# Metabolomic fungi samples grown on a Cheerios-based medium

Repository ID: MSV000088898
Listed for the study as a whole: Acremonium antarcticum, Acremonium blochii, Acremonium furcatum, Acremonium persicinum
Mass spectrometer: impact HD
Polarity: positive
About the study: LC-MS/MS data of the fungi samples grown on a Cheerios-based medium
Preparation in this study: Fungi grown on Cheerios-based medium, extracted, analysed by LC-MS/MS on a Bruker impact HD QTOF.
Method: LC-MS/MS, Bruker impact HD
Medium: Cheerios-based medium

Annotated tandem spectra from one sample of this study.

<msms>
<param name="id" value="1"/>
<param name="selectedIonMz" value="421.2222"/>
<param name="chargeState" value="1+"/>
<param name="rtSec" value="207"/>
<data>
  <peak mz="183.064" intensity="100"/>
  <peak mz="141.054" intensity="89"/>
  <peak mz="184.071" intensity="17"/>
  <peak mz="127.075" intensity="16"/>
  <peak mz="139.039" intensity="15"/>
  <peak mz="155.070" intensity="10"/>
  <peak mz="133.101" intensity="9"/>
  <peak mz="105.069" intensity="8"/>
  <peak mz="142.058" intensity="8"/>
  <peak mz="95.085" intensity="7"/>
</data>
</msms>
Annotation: C23H33O7+; most likely C23H32O7 as [M+H]+. No structure assigned.
Ranked candidates for C23H32O7 [M+H]+: Norpenicyrone, COc1cc(=O)oc(C(C)(O)C=C(C)C(O)C(C)=CC2(C)OC(C)C3(C)OC23)c1C 0.07; COc1cc(=O)oc(C(C)(O)C(O)C(C)=CC(C)=CC2(C)OC(C)C3(C)OC23)c1C 0.05; not listed 0.88
Annotated peaks: 95.085 = C7H11+; 105.069 = C8H9+; 127.075 = C7H11O2+; 133.101 = C10H13+; 139.039 = C7H7O3+; 141.054 = C7H9O3+; 155.070 = C8H11O3+; 183.064 = C9H11O4+

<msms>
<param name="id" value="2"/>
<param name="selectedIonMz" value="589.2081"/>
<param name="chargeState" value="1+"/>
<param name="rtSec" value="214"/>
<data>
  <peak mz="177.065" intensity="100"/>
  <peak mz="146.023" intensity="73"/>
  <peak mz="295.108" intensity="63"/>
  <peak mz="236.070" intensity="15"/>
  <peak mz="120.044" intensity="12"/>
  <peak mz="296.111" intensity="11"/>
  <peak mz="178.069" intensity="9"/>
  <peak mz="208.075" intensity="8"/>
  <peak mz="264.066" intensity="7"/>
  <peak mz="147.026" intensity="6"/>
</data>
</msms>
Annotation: Ion formula C34H29N4O6+; adduct and structure open.
Annotated peaks: 120.044 = C7H6NO+; 177.065 = C9H9N2O2+; 208.075 = C14H10NO+; 236.070 = C15H10NO2+

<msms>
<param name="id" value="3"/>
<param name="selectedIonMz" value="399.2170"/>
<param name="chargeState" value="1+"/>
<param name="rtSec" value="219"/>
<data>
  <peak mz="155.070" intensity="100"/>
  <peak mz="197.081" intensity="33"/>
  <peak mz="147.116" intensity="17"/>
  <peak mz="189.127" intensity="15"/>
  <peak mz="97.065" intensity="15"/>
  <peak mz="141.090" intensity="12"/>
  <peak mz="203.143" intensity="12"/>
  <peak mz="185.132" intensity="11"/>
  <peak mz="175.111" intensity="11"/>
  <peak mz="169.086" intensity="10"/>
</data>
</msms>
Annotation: Ion formula C24H31O5+; adduct and structure open.
Ranked candidates: Penicyrone B, COc1c(C)c(C(C)(O)C=C(C)C(O)C(C)=CC2(C)OC(C)C3(C)OC23)oc(=O)c1C as [M+H-2H2O]+ 0.22; Verrucosidin, COc1c(C)c(C2(C)OC2C(C)=CC(C)=CC2(C)OC(C)C3(C)OC23)oc(=O)c1C as [M+H-H2O]+ 0.19; Verrucosidinol, COc1c(C)c(C(C)(O)C(O)C(C)=CC(C)=CC2(C)OC(C)C3(C)OC23)oc(=O)c1C as [M+H-2H2O]+ 0.16; not listed 0.43
Annotated peaks: 97.065 = C6H9O+; 141.090 = C8H13O2+; 147.116 = C11H15+; 155.070 = C8H11O3+; 169.086 = C9H13O3+; 175.111 = C12H15O+; 185.132 = C14H17+; 189.127 = C13H17O+; 203.143 = C14H19O+

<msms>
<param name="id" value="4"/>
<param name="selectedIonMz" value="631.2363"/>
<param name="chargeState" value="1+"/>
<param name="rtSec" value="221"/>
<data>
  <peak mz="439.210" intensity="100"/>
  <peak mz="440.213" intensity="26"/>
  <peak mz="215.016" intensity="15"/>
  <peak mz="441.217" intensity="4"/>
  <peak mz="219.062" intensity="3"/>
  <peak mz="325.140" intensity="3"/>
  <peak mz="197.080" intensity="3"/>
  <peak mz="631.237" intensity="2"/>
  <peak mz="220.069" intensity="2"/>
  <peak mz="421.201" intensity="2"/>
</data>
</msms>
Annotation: C30H40NaO13+; most likely C30H40O13 as [M+Na]+. No structure assigned.
Annotated peaks: 215.016 = C6H8NaO7+; 439.210 = C26H31O6+; 631.237 = C30H40NaO13+ (precursor)

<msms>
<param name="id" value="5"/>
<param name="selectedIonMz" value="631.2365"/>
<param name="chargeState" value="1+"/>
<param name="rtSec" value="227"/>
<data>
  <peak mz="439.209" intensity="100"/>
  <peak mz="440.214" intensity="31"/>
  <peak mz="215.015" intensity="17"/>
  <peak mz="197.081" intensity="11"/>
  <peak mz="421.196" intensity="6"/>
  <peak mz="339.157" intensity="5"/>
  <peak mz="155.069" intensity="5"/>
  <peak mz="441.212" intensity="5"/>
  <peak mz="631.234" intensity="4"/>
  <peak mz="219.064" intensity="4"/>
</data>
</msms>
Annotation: C30H40NaO13+; most likely C30H40O13 as [M+Na]+. No structure assigned.
Annotated peaks: 155.069 = C8H11O3+; 215.015 = C6H8NaO7+; 339.157 = C21H23O4+; 421.196 = C24H30NaO5+; 439.209 = C26H31O6+; 631.234 = C30H40NaO13+ (precursor)

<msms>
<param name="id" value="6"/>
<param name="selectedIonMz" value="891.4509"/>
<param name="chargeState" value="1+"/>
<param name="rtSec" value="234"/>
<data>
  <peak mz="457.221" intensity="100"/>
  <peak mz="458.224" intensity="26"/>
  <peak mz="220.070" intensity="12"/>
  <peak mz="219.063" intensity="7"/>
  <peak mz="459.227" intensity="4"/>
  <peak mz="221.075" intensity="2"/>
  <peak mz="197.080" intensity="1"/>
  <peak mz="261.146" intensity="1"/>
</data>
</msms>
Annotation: Ion formula C48H68NaO14+; adduct and structure open.
Annotated peaks: 219.063 = C10H12NaO4+; 220.070 = C10H13NaO4+•; 457.221 = C26H33O7+

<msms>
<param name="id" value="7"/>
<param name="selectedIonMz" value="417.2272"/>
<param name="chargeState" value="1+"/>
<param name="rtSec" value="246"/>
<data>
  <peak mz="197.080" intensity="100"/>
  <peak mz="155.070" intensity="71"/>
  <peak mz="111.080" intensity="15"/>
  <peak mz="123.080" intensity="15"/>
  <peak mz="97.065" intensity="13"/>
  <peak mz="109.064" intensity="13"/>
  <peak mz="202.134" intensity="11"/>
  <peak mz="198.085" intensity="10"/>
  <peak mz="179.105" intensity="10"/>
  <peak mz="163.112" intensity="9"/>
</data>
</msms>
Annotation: Ion formula C24H33O6+; adduct and structure open.
Annotated peaks: 97.065 = C6H9O+; 109.064 = C7H9O+; 111.080 = C7H11O+; 155.070 = C8H11O3+; 163.112 = C11H15O+; 179.105 = C11H15O2+; 202.134 = C14H18O+•

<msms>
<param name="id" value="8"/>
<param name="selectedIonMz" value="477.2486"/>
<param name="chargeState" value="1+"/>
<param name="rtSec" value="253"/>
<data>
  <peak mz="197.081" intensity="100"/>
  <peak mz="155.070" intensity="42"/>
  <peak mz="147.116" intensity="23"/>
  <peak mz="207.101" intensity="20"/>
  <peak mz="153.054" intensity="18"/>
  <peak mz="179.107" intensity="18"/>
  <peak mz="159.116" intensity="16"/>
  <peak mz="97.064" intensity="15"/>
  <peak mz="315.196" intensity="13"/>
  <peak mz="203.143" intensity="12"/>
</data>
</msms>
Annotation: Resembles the [M+H]+ spectrum of Penicyrone B (COc1c(C)c(C(C)(O)C=C(C)C(O)C(C)=CC2(C)OC(C)C3(C)OC23)oc(=O)c1C, m/z 435.2377); the precursor differs by +C2H2O. So [M+H]+ of C26H36O8. The scaffold is a hypothesis.
Annotated peaks: 97.064 = C6H9O+; 147.116 = C11H15+; 153.054 = C8H9O3+; 155.070 = C8H11O3+; 159.116 = C12H15+; 179.107 = C11H15O2+; 203.143 = C14H19O+; 207.101 = C12H15O3+
